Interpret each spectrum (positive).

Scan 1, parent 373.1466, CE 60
[56.9648,3%]
[69.0445,2%]
[69.9142,2%]
[77.0784,2%]
[96.0418,2%]
[107.8974,2%]
[119.0197,2%]
[169.9377,2%]
[226.0795,2%]
[227.0540,2%]
[271.0433,6%] [C9H12NaO8+]
[287.1475,11%] [C12H24NaO6+ (C3H2O3 lost)]
[329.1578,39%] [C14H26NaO7+ (CO2 lost)]
[373.1474,100%] [C15H26NaO9+ (precursor)]
Ion C15H26NaO9+, likely [M+Na]+ of C15H26O9; structure open. Likely class: Fatty Acyls. Another ion of the same compound would help confirm this. Observed at 6.7 min.

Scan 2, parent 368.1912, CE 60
[53.0388,6%] [C4H5+]
[55.0181,6%] [C3H3O+]
[57.0337,7%] [C3H5O+]
[61.0286,7%] [C2H5O2+]
[68.9971,7%] [C3HO2+]
[69.0335,52%] [C4H5O+]
[73.0284,6%] [C3H5O2+]
[81.0335,30%] [C5H5O+]
[85.0285,100%] [C4H5O2+]
[87.0077,44%] [C3H3O3+]
[97.0285,26%] [C5H5O2+]
[99.0442,13%] [C5H7O2+]
[105.0184,43%] [C3H5O4+]
[109.0284,20%] [C6H5O2+]
[127.0391,52%] [C6H7O3+]
[145.0498,16%] [C6H9O4+]
[159.0291,15%] [C6H7O5+]
[231.0486,6%]
Ion C15H30NO9+, likely [M+NH4]+ of C15H26O9; structure open. Observed at 6.7 min.
Ranked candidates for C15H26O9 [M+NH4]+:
CCCCCCOC1OC(COC(=O)CC(=O)O)C(O)C(O)C1O (in silico): 0.18
none of these: 0.82

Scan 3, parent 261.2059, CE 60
[55.0544,28%] [C4H7+]
[56.9649,21%]
[67.0542,100%] [C5H7+]
[69.0698,36%] [C5H9+]
[71.0492,97%] [C4H7O+]
[71.0856,23%] [C5H11+]
[79.0543,71%] [C6H7+]
[81.0700,62%] [C6H9+]
[85.1012,34%] [C6H13+]
[91.0543,59%] [C7H7+]
[93.0700,54%] [C7H9+]
[95.0493,32%] [C6H7O+]
[95.0856,95%] [C7H11+]
[97.0650,34%] [C6H9O+]
[99.0807,29%] [C6H11O+]
[105.0449,30%]
[113.0961,41%] [C7H13O+]
[119.0858,22%] [C9H11+]
The ion is C14H29O4+. Observed at 7.1 min.

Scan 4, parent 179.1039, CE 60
[56.9423,21%]
[67.0542,22%] [C5H7+]
[69.0335,31%] [C4H5O+]
[73.0284,21%] [C3H5O2+]
[79.0545,35%] [C6H7+]
[91.0543,41%] [C7H7+ (C4H8O2 lost)]
[95.0491,24%] [C6H7O+ (C5H8O lost)]
[102.9589,37%]
[105.0448,21%]
[105.0701,23%] [C8H9+ (C3H6O2 lost)]
[119.9679,20%]
[121.1017,28%] [C9H13+ (C2H2O2 lost)]
[133.0653,50%] [C9H9O+ (C2H6O lost)]
[135.0804,50%] [C9H11O+ (C2H4O lost)]
[136.0883,38%] [C9H12O+•]
[137.0963,100%] [C9H13O+ (C2H2O lost)]
[161.0598,69%]
[179.1062,61%] [C11H15O2+ (precursor)]
The ion is C11H15O2+. Observed at 7.5 min.

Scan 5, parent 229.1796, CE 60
[55.0545,21%] [C4H7+]
[57.0700,6%] [C4H9+]
[67.0543,35%] [C5H7+]
[69.0699,100%] [C5H9+]
[73.0650,21%] [C4H9O+]
[79.0543,9%] [C6H7+]
[81.0700,27%] [C6H9+]
[83.0856,11%] [C6H11+]
[85.0648,7%] [C5H9O+]
[95.0492,10%] [C6H7O+]
[95.0856,82%] [C7H11+]
[97.1013,8%] [C7H13+]
[105.0336,9%]
[109.1013,52%] [C8H13+]
[111.1169,17%] [C8H15+]
[151.0392,23%]
[151.1483,93%] [C11H19+ (C2H6O3 lost)]
[197.0420,7%]
Ion C13H25O3+, likely [M+H]+ of C13H24O3; structure open. Observed at 7.7 min.

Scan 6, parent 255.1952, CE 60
[55.0545,34%] [C4H7+]
[67.0543,76%] [C5H7+]
[69.0699,92%] [C5H9+]
[79.0543,31%] [C6H7+]
[81.0700,51%] [C6H9+]
[83.0856,31%] [C6H11+]
[93.0699,37%] [C7H9+]
[95.0856,100%] [C7H11+]
[105.0699,29%] [C8H9+]
[107.0856,75%] [C8H11+]
[109.1013,80%] [C8H13+]
[119.0857,31%] [C9H11+]
[121.1013,73%] [C9H13+]
[135.1169,31%] [C10H15+]
[137.0963,58%] [C9H13O+]
[161.1328,30%] [C12H17+ (C3H10O3 lost)]
[191.1795,49%] [C14H23+ (CH2O2 + H2O lost)]
[237.1852,42%] [C15H25O2+ (H2O lost)]
The ion is C15H27O3+. Observed at 7.8 min.

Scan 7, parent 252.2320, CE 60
[55.0545,15%] [C4H7+]
[67.0543,100%] [C5H7+]
[69.0700,13%] [C5H9+]
[70.0653,42%] [C4H8N+]
[79.0543,56%] [C6H7+]
[81.0699,43%] [C6H9+]
[84.0809,10%] [C5H10N+]
[91.0544,47%] [C7H7+]
[93.0700,47%] [C7H9+]
[95.0493,16%] [C6H7O+]
[95.0856,40%] [C7H11+]
[105.0449,10%]
[105.0701,22%] [C8H9+]
[107.0856,16%] [C8H11+]
[109.1013,16%] [C8H13+]
[119.0856,11%] [C9H11+]
[121.1013,11%] [C9H13+]
[234.2221,34%] [C16H28N+ (H2O lost)]
Ion C16H30NO+, likely [M+H]+ of C16H29NO; structure open. Observed at 8.5 min.

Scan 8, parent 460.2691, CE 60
[69.0335,7%] [C4H5O+]
[79.0543,3%]
[83.0493,3%]
[85.0284,3%]
[91.0543,20%] [C7H7+]
[105.0701,5%] [C8H9+]
[107.0856,23%] [C8H11+]
[109.0648,2%]
[117.0698,3%]
[119.0618,2%]
[119.0857,100%] [C9H11+]
[129.0547,3%]
[135.0805,21%] [C9H11O+]
Formula only (level 4): ion C26H38NO6+; adduct uncertain. Observed at 8.8 min.

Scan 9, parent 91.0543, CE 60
[61.0287,13%]
[65.0385,22%] [C5H5+ (C2H2 lost)]
[91.0545,100%] [C7H7+ (precursor)]
The ion is C7H7+. Possibly formed in the source. Observed at 9.1 min.

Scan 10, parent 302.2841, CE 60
[58.0653,100%] [C3H8N+]
[84.9598,5%]
[105.0700,9%] [C8H9+]
[117.0698,4%]
[302.2846,92%] [C21H36N+ (precursor)]
The ion is C21H36N+. Observed at 9.1 min.

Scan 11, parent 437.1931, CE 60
[169.0473,1%] [C6H10NaO4+]
[259.0951,1%] [C13H16NaO4+]
[303.1205,10%] [C15H20NaO5+]
[437.1940,100%] [C24H30NaO6+ (precursor)]
The ion is C24H30NaO6+. Observed at 9.2 min.
Ranked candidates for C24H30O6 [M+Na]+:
Dimethyldibenzylidene sorbitol, Cc1ccc(C2OC3COC(c4ccc(C)c(C)c4)OC3C(C(O)CO)O2)cc1C: 0.13
CCc1ccc(C2OC3COC(c4ccc(CC)cc4)OC3C(C(O)CO)O2)cc1: 0.05
Cc1ccc(C2OC3COC(c4ccc(C)cc4C)OC3C(C(O)CO)O2)c(C)c1: 0.04
none of these: 0.78

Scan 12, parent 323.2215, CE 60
[55.0181,11%] [C3H3O+]
[57.0701,19%] [C4H9+]
[73.0285,33%] [C3H5O2+]
[85.0285,100%] [C4H5O2+]
[101.0235,58%] [C4H5O3+]
[105.0700,9%] [C8H9+]
[119.0857,9%] [C9H11+]
[129.0547,19%] [C6H9O3+]
[133.1014,17%] [C10H13+]
[137.0599,9%] [C8H9O2+]
[145.0650,8%] [C10H9O+]
[160.0885,12%] [C11H12O+•]
[161.0963,9%] [C11H13O+]
[165.0549,9%] [C9H9O3+]
[175.1120,31%] [C12H15O+]
[193.1225,7%] [C12H17O2+]
[203.1069,9%]
[221.1175,55%] [C13H17O3+]
Ion C19H31O4+, likely [M+H]+ of C19H30O4; structure open. Observed at 9.3 min.

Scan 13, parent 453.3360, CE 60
[67.0543,35%] [C5H7+]
[79.0542,38%] [C6H7+]
[81.0700,64%] [C6H9+]
[91.0543,69%] [C7H7+]
[93.0700,52%] [C7H9+]
[95.0856,58%] [C7H11+]
[105.0700,100%] [C8H9+]
[107.0856,62%] [C8H11+]
[109.1012,31%] [C8H13+]
[119.0856,84%] [C9H11+]
[121.1012,37%] [C9H13+]
[131.0858,39%] [C10H11+]
[133.1013,47%] [C10H13+]
[145.1014,50%] [C11H13+]
[159.1170,38%] [C12H15+]
[187.1482,43%] [C14H19+]
[189.1638,43%] [C14H21+]
[201.1640,45%] [C15H21+]
The ion is C30H45O3+. Observed at 9.3 min.

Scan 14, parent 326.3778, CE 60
[57.0700,12%] [C4H9+]
[58.0653,14%] [C3H8N+]
[71.0855,3%] [C5H11+]
[85.1012,2%] [C6H13+]
[184.2061,2%] [C12H26N+]
[186.2218,17%] [C12H28N+]
[326.3787,100%] [C22H48N+ (precursor)]
Didecyl-dimethylammonium, CCCCCCCCCC[N+](C)(C)CCCCCCCCCC or a close isomer (C22H48N, [M]+). Likely class: Organonitrogen compounds. Observed at 9.7 min.
Ranked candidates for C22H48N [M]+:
Didecyl-dimethylammonium, CCCCCCCCCC[N+](C)(C)CCCCCCCCCC: 0.97
none of these: 0.03

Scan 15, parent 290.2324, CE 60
[55.0545,38%] [C4H7+]
[67.0543,23%] [C5H7+]
[69.0699,76%] [C5H9+]
[79.0543,37%] [C6H7+]
[81.0699,36%] [C6H9+]
[83.0491,13%] [C5H7O+]
[93.0700,55%] [C7H9+]
[95.0857,24%] [C7H11+]
[97.0650,23%] [C6H9O+]
[97.1012,28%] [C7H13+]
[107.0860,11%] [C8H11+]
[111.1173,12%] [C8H15+]
[121.1013,71%] [C9H13+]
[139.1119,100%] [C9H15O+]
[149.0960,18%] [C10H13O+]
[203.1279,56%] [C10H19O4+ (C5H13N lost)]
[217.1438,47%] [C11H21O4+ (C4H11N lost)]
[259.1917,12%]
The ion is C15H32NO4+. Observed at 9.8 min.

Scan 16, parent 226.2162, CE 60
[55.0545,34%] [C4H7+]
[57.0701,31%] [C4H9+]
[67.0543,18%] [C5H7+]
[69.0699,100%] [C5H9+]
[71.0856,14%] [C5H11+]
[79.0543,14%] [C6H7+]
[81.0699,22%] [C6H9+]
[83.0856,41%] [C6H11+]
[93.0700,16%] [C7H9+]
[95.0856,20%] [C7H11+]
[97.0649,15%] [C6H9O+]
[97.1013,26%] [C7H13+]
[100.0757,15%] [C5H10NO+]
[111.1170,15%] [C8H15+]
[114.0914,14%] [C6H12NO+]
[135.1169,16%]
[191.1797,24%] [C14H23+ (H2O + NH3 lost)]
[226.2167,24%] [C14H28NO+ (precursor)]
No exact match. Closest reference: FA 14:1 ([M+H]+ 227.2006), shifted by -0.9840 (+HN -O). 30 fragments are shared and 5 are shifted. So [M+H]+ of C14H27NO. Most simply O replaced by NH (such as acid to amide), position undetermined. Observed at 9.8 min.

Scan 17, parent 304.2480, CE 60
[55.0544,10%] [C4H7+]
[58.0653,11%]
[65.0386,3%]
[69.0699,96%] [C5H9+]
[71.0491,3%]
[83.0855,4%] [C6H11+]
[84.9599,6%]
[91.0543,56%] [C7H7+]
[111.1170,100%] [C8H15+]
[199.1698,4%]
[212.2372,6%] [C14H30N+ (C2H4O4 lost)]
The ion is C16H34NO4+. Observed at 9.8 min.

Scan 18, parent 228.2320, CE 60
[55.0543,2%] [C4H7+]
[57.0701,14%] [C4H9+]
[60.0808,2%] [C3H10N+]
[67.0543,3%] [C5H7+]
[69.0698,3%] [C5H9+]
[71.0855,3%] [C5H11+]
[72.0444,2%] [C3H6NO+]
[74.0599,6%] [C3H8NO+]
[81.0698,3%] [C6H9+]
[83.0857,2%] [C6H11+]
[85.1014,2%] [C6H13+]
[88.0758,16%] [C4H10NO+]
[90.9766,4%]
[95.0855,2%] [C7H11+]
[100.0748,2%] [C5H10NO+]
[102.0916,9%] [C5H12NO+]
[116.1070,3%] [C6H14NO+]
[228.2325,100%] [C14H30NO+ (precursor)]
The ion is C14H30NO+. Observed at 10.2 min.

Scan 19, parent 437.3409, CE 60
[67.0543,37%] [C5H7+]
[79.0542,31%] [C6H7+]
[81.0700,44%] [C6H9+]
[91.0543,55%] [C7H7+]
[93.0699,39%] [C7H9+]
[95.0857,84%] [C7H11+]
[105.0701,68%] [C8H9+]
[107.0857,52%] [C8H11+]
[119.0857,100%] [C9H11+]
[121.1013,36%] [C9H13+]
[131.0857,32%] [C10H11+]
[133.1012,51%] [C10H13+]
[145.1014,51%] [C11H13+]
[159.1172,35%] [C12H15+]
[189.1641,47%] [C14H21+]
[201.1641,49%] [C15H21+]
[203.1796,33%] [C15H23+]
[437.3424,39%] [C30H45O2+ (precursor)]
The ion is C30H45O2+. Likely class: Prenol lipids. Observed at 10.3 min.

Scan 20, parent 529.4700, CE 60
[276.2303,100%] [C16H31NNaO+]
The ion is C32H62N2NaO2+. Another ion of the same compound would help confirm this. Observed at 10.3 min.

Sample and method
Organism: Cormus domestica
MS platform: Thermo Q Exactive Orbitrap
Method: positive mode, data-dependent top5 MS2
Extract: ethanol:water 4:1
Material: fruit
Time: T2 (ripening stage 2)
Sample: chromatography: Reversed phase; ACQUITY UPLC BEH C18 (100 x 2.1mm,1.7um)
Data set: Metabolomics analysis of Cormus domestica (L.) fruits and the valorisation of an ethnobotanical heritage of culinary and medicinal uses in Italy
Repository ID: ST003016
